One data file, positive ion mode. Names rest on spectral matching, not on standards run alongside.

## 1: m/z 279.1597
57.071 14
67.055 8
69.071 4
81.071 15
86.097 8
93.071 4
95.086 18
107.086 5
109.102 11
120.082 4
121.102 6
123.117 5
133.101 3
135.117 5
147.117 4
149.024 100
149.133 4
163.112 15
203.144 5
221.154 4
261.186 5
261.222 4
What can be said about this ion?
Level 3: C16H22O4 | [M+H]+ | Dibutyl phthalate or isomer | c1cccc(C(=O)OCCCC)c1C(=O)OCCCC. Class: Benzenoids > Benzene and substituted derivatives. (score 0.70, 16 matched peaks). RT = 920 s.
Assigned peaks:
- 67.055 C5H7+
- 69.071 C5H9+
- 81.071 C6H9+
- 93.071 C7H9+
- 95.086 C7H11+
- 109.102 C8H13+
- 121.102 C9H13+
- 123.117 C9H15+
- 133.101 C10H13+
- 135.117 C10H15+
- 149.024 C8H5O3+

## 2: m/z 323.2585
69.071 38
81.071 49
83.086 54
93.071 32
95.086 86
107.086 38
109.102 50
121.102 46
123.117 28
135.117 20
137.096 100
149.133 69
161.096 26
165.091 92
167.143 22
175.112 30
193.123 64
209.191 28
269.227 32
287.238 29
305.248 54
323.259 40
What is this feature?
Ion formula C20H35O3+; adduct and structure open. RT = 920 s.
Assigned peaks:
- 69.071 C5H9+
- 81.071 C6H9+
- 83.086 C6H11+
- 93.071 C7H9+
- 95.086 C7H11+
- 107.086 C8H11+
- 109.102 C8H13+
- 121.102 C9H13+
- 123.117 C9H15+
- 135.117 C10H15+
- 137.096 C9H13O+
- 149.133 C11H17+
- 161.096 C11H13O+
- 165.091 C10H13O2+
- 167.143 C11H19O+
- 175.112 C12H15O+
- 193.123 C12H17O2+
- 209.191 C14H25O+
- 269.227 C20H29+
- 287.238 C20H31O+
- 305.248 C20H33O2+
- 323.259 C20H35O3+ precursor

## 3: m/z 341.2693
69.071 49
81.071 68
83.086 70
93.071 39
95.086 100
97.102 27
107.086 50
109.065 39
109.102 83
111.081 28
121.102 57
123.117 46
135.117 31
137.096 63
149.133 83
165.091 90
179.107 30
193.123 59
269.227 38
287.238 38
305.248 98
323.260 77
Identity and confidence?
Ion C20H37O4+, likely [M+H]+ of C20H36O4; structure open. RT = 922 s.
Assigned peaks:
- 69.071 C5H9+
- 81.071 C6H9+
- 83.086 C6H11+
- 93.071 C7H9+
- 95.086 C7H11+
- 97.102 C7H13+
- 107.086 C8H11+
- 109.065 C7H9O+
- 109.102 C8H13+
- 111.081 C7H11O+
- 121.102 C9H13+
- 123.117 C9H15+
- 135.117 C10H15+
- 137.096 C9H13O+
- 149.133 C11H17+
- 165.091 C10H13O2+
- 179.107 C11H15O2+
- 269.227 C20H29+
- 287.238 C20H31O+
- 305.248 C20H33O2+
- 323.260 C20H35O3+

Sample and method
Sample origin: Mus musculus
Mass spectrometer: Q-Exactive
Study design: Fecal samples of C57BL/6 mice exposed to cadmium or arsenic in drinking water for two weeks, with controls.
This injection: strain: C57BL/6; medium: drinking water; material: feces; method: nanoLC Q-Exactive positive DDA; time: 2 weeks exposure
Project: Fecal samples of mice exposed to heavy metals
